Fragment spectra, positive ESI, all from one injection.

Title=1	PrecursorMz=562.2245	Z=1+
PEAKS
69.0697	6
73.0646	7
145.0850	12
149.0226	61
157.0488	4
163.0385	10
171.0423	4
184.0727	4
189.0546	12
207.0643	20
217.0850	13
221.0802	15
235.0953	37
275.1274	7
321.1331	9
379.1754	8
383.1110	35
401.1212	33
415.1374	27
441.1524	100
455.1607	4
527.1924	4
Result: Ion C28H36NO11+, likely [M+NH4]+ of C28H32O11; structure open. RT 17.8 min.
Peak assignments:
- 441.1524: C24H25O8+
- 415.1374: C22H23O8+
- 401.1212: C21H21O8+
- 383.1110: C21H19O7+
- 321.1331: C17H21O6+
- 275.1274: C16H19O4+
- 235.0953: C13H15O4+
- 221.0802: C12H13O4+
- 217.0850: C13H13O3+
- 207.0643: C11H11O4+
- 189.0546: C11H9O3+
- 163.0385: C9H7O3+
- 157.0488: C7H9O4+
- 149.0226: C8H5O3+
- 145.0850: C7H13O3+
- 73.0646: C4H9O+
- 69.0697: C5H9+

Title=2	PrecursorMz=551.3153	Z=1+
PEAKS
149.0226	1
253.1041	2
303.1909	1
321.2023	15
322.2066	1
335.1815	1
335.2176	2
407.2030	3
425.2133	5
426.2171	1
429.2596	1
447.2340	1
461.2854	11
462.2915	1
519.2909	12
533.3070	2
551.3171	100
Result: Ion C28H48NaO9+, likely [M+Na]+ of C28H48O9; structure open. RT 17.9 min.
Peak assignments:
- 551.3171: C28H48NaO9+ precursor
- 533.3070: C28H46NaO8+
- 519.2909: C27H44NaO8+
- 461.2854: C25H42NaO6+
- 447.2340: C23H36NaO7+
- 429.2596: C24H38NaO5+
- 425.2133: C20H34NaO8+
- 407.2030: C20H32NaO7+
- 335.2176: C18H32NaO4+
- 335.1815: C17H28NaO5+
- 321.2023: C17H30NaO4+
- 253.1041: C11H18NaO5+
- 149.0226: C8H5O3+

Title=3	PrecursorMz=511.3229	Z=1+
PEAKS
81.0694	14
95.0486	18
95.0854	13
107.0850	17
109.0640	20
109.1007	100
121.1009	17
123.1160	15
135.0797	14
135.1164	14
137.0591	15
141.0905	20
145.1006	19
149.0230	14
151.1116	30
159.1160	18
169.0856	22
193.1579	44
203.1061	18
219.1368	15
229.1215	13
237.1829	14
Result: Ion C28H47O8+, likely [M+H]+ of C28H46O8; structure open. RT 17.9 min.
Peak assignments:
- 229.1215: C15H17O2+
- 219.1368: C14H19O2+
- 203.1061: C13H15O2+
- 193.1579: C13H21O+
- 169.0856: C9H13O3+
- 159.1160: C12H15+
- 151.1116: C10H15O+
- 149.0230: C8H5O3+
- 145.1006: C11H13+
- 141.0905: C8H13O2+
- 137.0591: C8H9O2+
- 135.1164: C10H15+
- 135.0797: C9H11O+
- 123.1160: C9H15+
- 121.1009: C9H13+
- 109.1007: C8H13+
- 109.0640: C7H9O+
- 107.0850: C8H11+
- 95.0854: C7H11+
- 95.0486: C6H7O+
- 81.0694: C6H9+

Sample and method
Source given for the study: environmental samples
Mass spectrometer: LTQ Orbitrap Elite
Extract: solid phase extraction, PPL 200 mg
Material: bulk seawater dissolved organic matter
Project: IIN - SeaScape2019 Bloom1+2 Bulk Water Community Metabolome (DOM)
MassIVE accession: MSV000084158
